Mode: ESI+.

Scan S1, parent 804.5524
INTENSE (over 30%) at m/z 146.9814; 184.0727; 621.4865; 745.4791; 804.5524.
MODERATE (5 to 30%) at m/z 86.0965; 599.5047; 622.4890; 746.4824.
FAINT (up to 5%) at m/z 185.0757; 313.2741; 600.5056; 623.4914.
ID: Ion formula C44H80NNaO8P+; adduct and structure open. Confidence 0.98. Eluted at 537 s.
Peak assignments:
- m/z 86.0965 C5H12N+
- m/z 146.9814 C2H5NaO4P+
- m/z 313.2741 C19H37O3+
- m/z 745.4791 C41H71NaO8P+ (C3H9N lost)
- m/z 804.5524 C44H80NNaO8P+ (precursor)

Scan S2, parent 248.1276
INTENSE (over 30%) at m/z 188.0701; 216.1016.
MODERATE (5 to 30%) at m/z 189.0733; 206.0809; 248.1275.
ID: Ion C14H18NO3+, likely [M+H]+ of C14H17NO3; structure open. Confidence 0.88. Eluted at 388 s.
Peak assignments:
- m/z 188.0701 C11H10NO2+ (C3H8O lost)
- m/z 206.0809 C11H12NO3+ (C3H6 lost)
- m/z 216.1016 C13H14NO2+ (CH4O lost)
- m/z 248.1275 C14H18NO3+ (precursor)

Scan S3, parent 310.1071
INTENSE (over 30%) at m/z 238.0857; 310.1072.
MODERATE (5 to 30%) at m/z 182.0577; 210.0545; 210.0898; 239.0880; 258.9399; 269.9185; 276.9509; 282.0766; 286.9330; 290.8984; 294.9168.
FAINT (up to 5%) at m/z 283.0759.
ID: Ion formula C18H16NO4+; adduct and structure open. Another ion of the same compound would help confirm this. Confidence 0.94. Eluted at 168 s.
Peak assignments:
- m/z 210.0545 C13H8NO2+ (C5H8O2 lost)
- m/z 238.0857 C15H12NO2+ (C3H4O2 lost)
- m/z 282.0766 C16H12NO4+ (C2H4 lost)
- m/z 310.1072 C18H16NO4+ (precursor)

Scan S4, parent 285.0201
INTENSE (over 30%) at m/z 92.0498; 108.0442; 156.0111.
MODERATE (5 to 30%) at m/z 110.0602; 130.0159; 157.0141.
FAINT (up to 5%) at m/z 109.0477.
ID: [M+H]+ of Sulfachloropyridazine (C10H9ClN4O2S); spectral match. Nc1ccc(S(=O)(=O)Nc2ccc(Cl)nn2)cc1. Eluted at 180 s.
Peak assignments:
- m/z 92.0498 C6H6N+ (*c1ccc(N)cc1)
- m/z 108.0442 C6H6NO+ (C4H4ClN3OS lost)
- m/z 110.0602 C6H8NO+ (C4H2ClN3OS lost)
- m/z 130.0159 C4H5ClN3+ (*Nc1ccc(Cl)nn1)
- m/z 156.0111 C6H6NO2S+ (*S(=O)(=O)c1ccc(N)cc1)

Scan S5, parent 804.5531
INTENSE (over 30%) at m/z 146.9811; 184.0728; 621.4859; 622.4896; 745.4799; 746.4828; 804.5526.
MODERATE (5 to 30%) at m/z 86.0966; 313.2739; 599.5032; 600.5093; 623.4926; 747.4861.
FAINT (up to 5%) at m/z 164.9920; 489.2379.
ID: Ion formula C44H80NNaO8P+; adduct and structure open. Class: Glycerophospholipids. Confidence 0.98. Eluted at 545 s.
Peak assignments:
- m/z 86.0966 C5H12N+
- m/z 146.9811 C2H5NaO4P+
- m/z 164.9920 C2H7NaO5P+
- m/z 313.2739 C19H37O3+
- m/z 489.2379 C25H39NaO6P+
- m/z 745.4799 C41H71NaO8P+ (C3H9N lost)
- m/z 804.5526 C44H80NNaO8P+ (precursor)

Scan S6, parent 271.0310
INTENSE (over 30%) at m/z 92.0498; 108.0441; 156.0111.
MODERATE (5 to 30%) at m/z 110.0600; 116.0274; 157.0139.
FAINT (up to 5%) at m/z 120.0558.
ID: C9H10N4O2S2, seen as [M+H]+. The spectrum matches sulfamethizole, c1cc(S(=O)(=O)Nc2nnc(C)s2)ccc1N (MSI level 2). Regioisomers cannot be ruled out by MS2. Eluted at 157 s.
Peak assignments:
- m/z 92.0498 C6H6N+ (*c1ccc(N)cc1)
- m/z 108.0441 C6H6NO+ (C3H5N3OS2 lost)
- m/z 110.0600 C6H8NO+ (C3H3N3OS2 lost)
- m/z 116.0274 C3H6N3S+ (C6H5NO2S lost)
- m/z 120.0558 C6H6N3+ (C3H5NO2S2 lost)
- m/z 156.0111 C6H6NO2S+ (*S(=O)(=O)c1ccc(N)cc1)

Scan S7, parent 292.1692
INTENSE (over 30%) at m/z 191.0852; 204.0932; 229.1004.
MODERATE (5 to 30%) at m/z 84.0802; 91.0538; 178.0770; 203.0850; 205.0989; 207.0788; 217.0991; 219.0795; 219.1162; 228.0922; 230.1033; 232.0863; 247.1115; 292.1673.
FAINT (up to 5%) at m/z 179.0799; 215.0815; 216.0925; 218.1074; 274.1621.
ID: Ion formula C20H22NO+; adduct and structure open. Confidence 0.95. Eluted at 236 s.
Peak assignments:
- m/z 84.0802 C5H10N+
- m/z 91.0538 C7H7+
- m/z 178.0770 C14H10+•
- m/z 191.0852 C15H11+ (C5H11NO lost)
- m/z 203.0850 C16H11+ (C4H11NO lost)
- m/z 204.0932 C16H12+•
- m/z 219.0795 C16H11O+ (C4H11N lost)
- m/z 219.1162 C17H15+ (C3H7NO lost)
- m/z 228.0922 C18H12+•
- m/z 229.1004 C18H13+ (C2H9NO lost)
- m/z 247.1115 C18H15O+ (C2H7N lost)
- m/z 292.1673 C20H22NO+ (precursor)

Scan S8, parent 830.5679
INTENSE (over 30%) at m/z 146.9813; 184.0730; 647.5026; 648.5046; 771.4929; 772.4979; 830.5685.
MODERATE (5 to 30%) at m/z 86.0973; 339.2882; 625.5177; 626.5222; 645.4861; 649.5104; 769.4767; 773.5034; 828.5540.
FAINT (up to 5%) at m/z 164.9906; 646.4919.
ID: Lipid PC 38:5 (C46H82NO8P, [M+Na]+); chains and positions are not fixed. Confidence 0.94. Eluted at 550 s.
Peak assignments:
- m/z 86.0973 C5H12N+
- m/z 146.9813 C2H5NaO4P+
- m/z 626.5222 C35H74NNaO4P+
- m/z 771.4929 C43H73NaO8P+ (C3H9N lost)
- m/z 772.4979 C43H74NaO8P+•
- m/z 830.5685 C46H82NNaO8P+ (precursor)

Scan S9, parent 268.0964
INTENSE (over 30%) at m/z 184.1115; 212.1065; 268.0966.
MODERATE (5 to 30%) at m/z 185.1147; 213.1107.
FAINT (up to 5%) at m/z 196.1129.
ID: Ion formula C16H14NO3+; adduct and structure open. Class: Coumarins and derivatives. Confidence 0.99. Eluted at 334 s.
Peak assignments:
- m/z 184.1115 C13H14N+ (C3O3 lost)
- m/z 196.1129 C14H14N+ (C2O3 lost)
- m/z 212.1065 C14H14NO+ (C2O2 lost)
- m/z 268.0966 C16H14NO3+ (precursor)

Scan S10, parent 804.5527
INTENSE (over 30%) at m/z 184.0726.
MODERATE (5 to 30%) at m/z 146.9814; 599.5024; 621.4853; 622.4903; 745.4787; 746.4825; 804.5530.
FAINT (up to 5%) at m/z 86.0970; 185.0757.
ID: Lipid PC 38:7 (C46H78NO8P, [M+H]+); chains and positions are not fixed. Confidence 0.94. Eluted at 535 s.
Peak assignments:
- m/z 86.0970 C5H12N+
- m/z 184.0726 C5H15NO4P+
- m/z 599.5024 C39H67O4+
- m/z 745.4787 C43H70O8P+ (C3H9N lost)
- m/z 804.5530 C46H79NO8P+ (precursor)

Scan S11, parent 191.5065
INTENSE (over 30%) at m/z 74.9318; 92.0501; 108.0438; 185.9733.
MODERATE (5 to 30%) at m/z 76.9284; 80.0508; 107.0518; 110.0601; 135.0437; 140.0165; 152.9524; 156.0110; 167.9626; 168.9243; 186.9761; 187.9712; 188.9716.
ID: No annotation. Eluted at 185 s.

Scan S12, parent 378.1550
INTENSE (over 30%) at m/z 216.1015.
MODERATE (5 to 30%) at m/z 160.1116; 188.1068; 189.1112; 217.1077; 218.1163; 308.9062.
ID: Ion formula C19H24NO7+; adduct and structure open. Confidence 0.98. Eluted at 248 s.
Peak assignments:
- m/z 160.1116 C11H14N+
- m/z 188.1068 C12H14NO+ (C7H10O6 lost)
- m/z 216.1015 C13H14NO2+ (C6H10O5 lost)
- m/z 218.1163 C13H16NO2+ (C6H8O5 lost)

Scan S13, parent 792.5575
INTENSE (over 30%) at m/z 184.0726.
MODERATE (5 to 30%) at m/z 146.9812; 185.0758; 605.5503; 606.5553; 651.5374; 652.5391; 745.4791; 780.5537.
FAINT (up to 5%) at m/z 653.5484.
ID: Ion formula C45H79NO8P+; adduct and structure open. Confidence 0.97. Eluted at 559 s.
Peak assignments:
- m/z 184.0726 C5H15NO4P+
- m/z 605.5503 C39H73O4+ (C6H6NO4P lost)
- m/z 651.5374 C43H71O4+ (C2H8NO4P lost)
- m/z 653.5484 C43H73O4+ (C2H6NO4P lost)

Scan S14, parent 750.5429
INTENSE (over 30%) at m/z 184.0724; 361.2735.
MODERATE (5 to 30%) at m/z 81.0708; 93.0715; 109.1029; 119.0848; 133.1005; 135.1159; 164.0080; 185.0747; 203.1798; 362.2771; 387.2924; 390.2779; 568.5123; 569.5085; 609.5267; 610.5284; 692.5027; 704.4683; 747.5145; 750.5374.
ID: Ion formula C43H77NO7P+; adduct and structure open. Class: Glycerophospholipids. Confidence 0.99. Eluted at 519 s.
Peak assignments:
- m/z 81.0708 C6H9+
- m/z 119.0848 C9H11+
- m/z 133.1005 C10H13+
- m/z 135.1159 C10H15+
- m/z 184.0724 C5H15NO4P+
- m/z 203.1798 C15H23+
- m/z 361.2735 C23H37O3+
- m/z 568.5123 C38H66NO2+ (C5H11O5P lost)
- m/z 609.5267 C41H69O3+ (C2H8NO4P lost)
- m/z 692.5027 C40H71NO6P+ (C3H6O lost)
- m/z 750.5374 C43H77NO7P+ (precursor)

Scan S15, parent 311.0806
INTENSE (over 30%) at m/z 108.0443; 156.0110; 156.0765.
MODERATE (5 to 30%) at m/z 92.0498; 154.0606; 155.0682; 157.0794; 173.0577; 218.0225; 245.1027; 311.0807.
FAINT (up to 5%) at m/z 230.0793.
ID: Ion formula C12H15N4O4S+; adduct and structure open. Confidence 1.00. Eluted at 230 s.
Peak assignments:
- m/z 92.0498 C6H6N+
- m/z 108.0443 C6H6NO+
- m/z 154.0606 C6H8N3O2+ (C6H7NO2S lost)
- m/z 156.0110 C6H6NO2S+ (C6H9N3O2 lost)
- m/z 156.0765 C6H10N3O2+ (C6H5NO2S lost)
- m/z 218.0225 C6H8N3O4S+ (C6H7N lost)
- m/z 245.1027 C12H13N4O2+ (H2O2S lost)
- m/z 311.0807 C12H15N4O4S+ (precursor)

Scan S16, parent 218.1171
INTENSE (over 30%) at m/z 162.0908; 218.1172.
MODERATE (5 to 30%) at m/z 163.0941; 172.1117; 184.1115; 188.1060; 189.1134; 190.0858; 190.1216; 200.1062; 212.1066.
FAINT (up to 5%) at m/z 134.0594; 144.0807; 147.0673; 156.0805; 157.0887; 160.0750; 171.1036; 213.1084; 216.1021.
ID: Ion C13H16NO2+, likely [M+H]+ of C13H15NO2; structure open. Confidence 0.99. Eluted at 336 s.
Peak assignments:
- m/z 134.0594 C8H8NO+ (C5H8O lost)
- m/z 144.0807 C10H10N+ (C3H6O2 lost)
- m/z 156.0805 C11H10N+ (C2H6O2 lost)
- m/z 160.0750 C10H10NO+ (C3H6O lost)
- m/z 162.0908 C10H12NO+ (C3H4O lost)
- m/z 172.1117 C12H14N+ (CH2O2 lost)
- m/z 188.1060 C12H14NO+ (CH2O lost)
- m/z 190.0858 C11H12NO2+ (C2H4 lost)
- m/z 190.1216 C12H16NO+ (CO lost)
- m/z 200.1062 C13H14NO+ (H2O lost)
- m/z 218.1172 C13H16NO2+ (precursor)
Ranked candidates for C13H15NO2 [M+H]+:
- O=Cc1cc2c3c(c1O)CCCN3CCC2: 0.49
- O=CC1CCN2CCCc3c(O)ccc1c32: 0.05
- O=CC1(O)CCN2CCCc3cccc1c32: 0.03
- something else: 0.43

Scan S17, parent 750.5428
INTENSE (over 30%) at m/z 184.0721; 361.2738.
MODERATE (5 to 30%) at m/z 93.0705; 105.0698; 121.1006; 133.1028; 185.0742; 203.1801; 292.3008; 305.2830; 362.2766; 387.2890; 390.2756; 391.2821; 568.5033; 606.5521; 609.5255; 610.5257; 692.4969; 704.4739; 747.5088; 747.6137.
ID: Ion formula C43H77NO7P+; adduct and structure open. Confidence 0.99. Eluted at 524 s.
Peak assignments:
- m/z 93.0705 C7H9+
- m/z 105.0698 C8H9+
- m/z 121.1006 C9H13+
- m/z 184.0721 C9H12O4+•
- m/z 203.1801 C15H23+
- m/z 292.3008 C20H38N+
- m/z 305.2830 C21H37O+
- m/z 361.2738 C23H37O3+
- m/z 387.2890 C25H39O3+
- m/z 390.2756 C20H41NO4P+
- m/z 391.2821 C24H39O4+
- m/z 609.5255 C41H69O3+ (C2H8NO4P lost)
- m/z 704.4739 C41H69O7P+•

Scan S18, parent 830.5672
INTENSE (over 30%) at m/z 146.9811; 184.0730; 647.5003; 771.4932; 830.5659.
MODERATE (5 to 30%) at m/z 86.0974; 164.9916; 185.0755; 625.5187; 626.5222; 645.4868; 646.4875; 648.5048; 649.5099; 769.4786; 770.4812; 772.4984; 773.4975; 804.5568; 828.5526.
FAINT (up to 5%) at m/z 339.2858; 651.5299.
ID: Ion formula C46H82NNaO8P+; adduct and structure open. Confidence 0.94. Eluted at 546 s.
Peak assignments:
- m/z 86.0974 C5H12N+
- m/z 146.9811 C2H5NaO4P+
- m/z 164.9916 C2H7NaO5P+
- m/z 339.2858 C19H40NaO3+
- m/z 771.4932 C43H73NaO8P+ (C3H9N lost)
- m/z 830.5659 C46H82NNaO8P+ (precursor)

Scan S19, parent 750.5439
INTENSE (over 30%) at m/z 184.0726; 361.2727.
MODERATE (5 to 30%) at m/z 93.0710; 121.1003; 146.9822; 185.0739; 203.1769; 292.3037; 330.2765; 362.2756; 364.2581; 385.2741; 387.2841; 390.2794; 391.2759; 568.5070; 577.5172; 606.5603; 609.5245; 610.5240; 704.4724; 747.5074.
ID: Ion formula C43H77NO7P+; adduct and structure open. Confidence 0.99. Eluted at 492 s.
Peak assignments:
- m/z 93.0710 C7H9+
- m/z 121.1003 C9H13+
- m/z 184.0726 C5H15NO4P+
- m/z 361.2727 C23H37O3+
- m/z 577.5172 C37H69O4+ (C6H8NO3P lost)
- m/z 606.5603 C42H72NO+ (CH5O6P lost)
- m/z 609.5245 C41H69O3+ (C2H8NO4P lost)

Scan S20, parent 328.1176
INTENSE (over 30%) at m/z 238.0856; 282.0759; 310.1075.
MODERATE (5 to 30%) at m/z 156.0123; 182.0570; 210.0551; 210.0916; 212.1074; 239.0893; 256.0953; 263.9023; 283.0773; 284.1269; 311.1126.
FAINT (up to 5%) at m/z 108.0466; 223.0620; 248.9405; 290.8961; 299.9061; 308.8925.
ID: Ion C18H18NO5+, likely [M+H]+ of C18H17NO5; structure open. Confidence 0.96. Eluted at 164 s.
Peak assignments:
- m/z 210.0551 C13H8NO2+ (C5H10O3 lost)
- m/z 210.0916 C14H12NO+ (C4H6O4 lost)
- m/z 212.1074 C14H14NO+ (C4H4O4 lost)
- m/z 223.0620 C11H11O5+ (C7H7N lost)
- m/z 238.0856 C15H12NO2+ (C3H6O3 lost)
- m/z 282.0759 C16H12NO4+ (C2H6O lost)
- m/z 284.1269 C17H18NO3+ (CO2 lost)
- m/z 310.1075 C18H16NO4+ (H2O lost)

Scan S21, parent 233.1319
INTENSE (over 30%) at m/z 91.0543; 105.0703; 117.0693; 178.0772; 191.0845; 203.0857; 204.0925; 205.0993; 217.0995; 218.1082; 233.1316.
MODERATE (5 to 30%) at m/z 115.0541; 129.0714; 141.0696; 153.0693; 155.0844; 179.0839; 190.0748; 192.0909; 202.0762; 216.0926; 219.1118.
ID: Ion formula C18H17+; adduct and structure open. Confidence 1.00. Eluted at 272 s.
Peak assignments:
- m/z 91.0543 C7H7+ (C11H10 lost)
- m/z 105.0703 C8H9+ (C10H8 lost)
- m/z 115.0541 C9H7+ (C9H10 lost)
- m/z 117.0693 C9H9+ (C9H8 lost)
- m/z 141.0696 C11H9+ (C7H8 lost)
- m/z 153.0693 C12H9+ (C6H8 lost)
- m/z 178.0772 C14H10+•
- m/z 191.0845 C15H11+ (C3H6 lost)
- m/z 203.0857 C16H11+ (C2H6 lost)
- m/z 204.0925 C16H12+•
- m/z 218.1082 C17H14+•
- m/z 233.1316 C18H17+ (precursor)

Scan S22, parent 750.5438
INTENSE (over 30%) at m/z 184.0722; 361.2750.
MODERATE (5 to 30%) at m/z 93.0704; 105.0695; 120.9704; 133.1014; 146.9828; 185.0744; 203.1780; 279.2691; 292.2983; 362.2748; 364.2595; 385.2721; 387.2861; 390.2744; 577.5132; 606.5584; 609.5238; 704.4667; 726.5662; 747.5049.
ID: Ion formula C43H77NO7P+; adduct and structure open. Confidence 0.99. Eluted at 488 s.
Peak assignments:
- m/z 93.0704 C7H9+
- m/z 105.0695 C8H9+
- m/z 133.1014 C10H13+
- m/z 184.0722 C9H12O4+•
- m/z 279.2691 C19H35O+
- m/z 292.2983 C20H38N+
- m/z 361.2750 C23H37O3+
- m/z 364.2595 C18H39NO4P+
- m/z 390.2744 C24H38O4+•

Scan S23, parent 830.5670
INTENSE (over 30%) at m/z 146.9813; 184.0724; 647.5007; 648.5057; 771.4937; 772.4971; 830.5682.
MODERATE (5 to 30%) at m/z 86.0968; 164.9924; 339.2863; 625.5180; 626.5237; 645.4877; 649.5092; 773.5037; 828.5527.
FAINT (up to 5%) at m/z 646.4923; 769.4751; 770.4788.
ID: Lipid PC 38:5 (C46H82NO8P, [M+Na]+); chains and positions are not fixed. Confidence 0.94. Eluted at 552 s.
Peak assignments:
- m/z 86.0968 C5H12N+
- m/z 146.9813 C2H5NaO4P+
- m/z 164.9924 C2H7NaO5P+
- m/z 339.2863 C19H40NaO3+
- m/z 771.4937 C43H73NaO8P+ (C3H9N lost)
- m/z 830.5682 C46H82NNaO8P+ (precursor)

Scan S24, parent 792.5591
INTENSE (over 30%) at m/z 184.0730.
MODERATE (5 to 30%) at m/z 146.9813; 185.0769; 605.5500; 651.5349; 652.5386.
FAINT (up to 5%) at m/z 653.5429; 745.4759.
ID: Ion formula C45H79NO8P+; adduct and structure open. Confidence 0.97. Eluted at 554 s.
Peak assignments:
- m/z 184.0730 C5H15NO4P+
- m/z 605.5500 C39H73O4+ (C6H6NO4P lost)
- m/z 651.5349 C43H71O4+ (C2H8NO4P lost)

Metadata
Mass spectrometer: impact
Preparation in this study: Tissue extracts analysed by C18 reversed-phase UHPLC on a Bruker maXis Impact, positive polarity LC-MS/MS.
Material: standard mix
Method: C18 RP-UHPLC positive maXis Impact
Run type: standard
Accession: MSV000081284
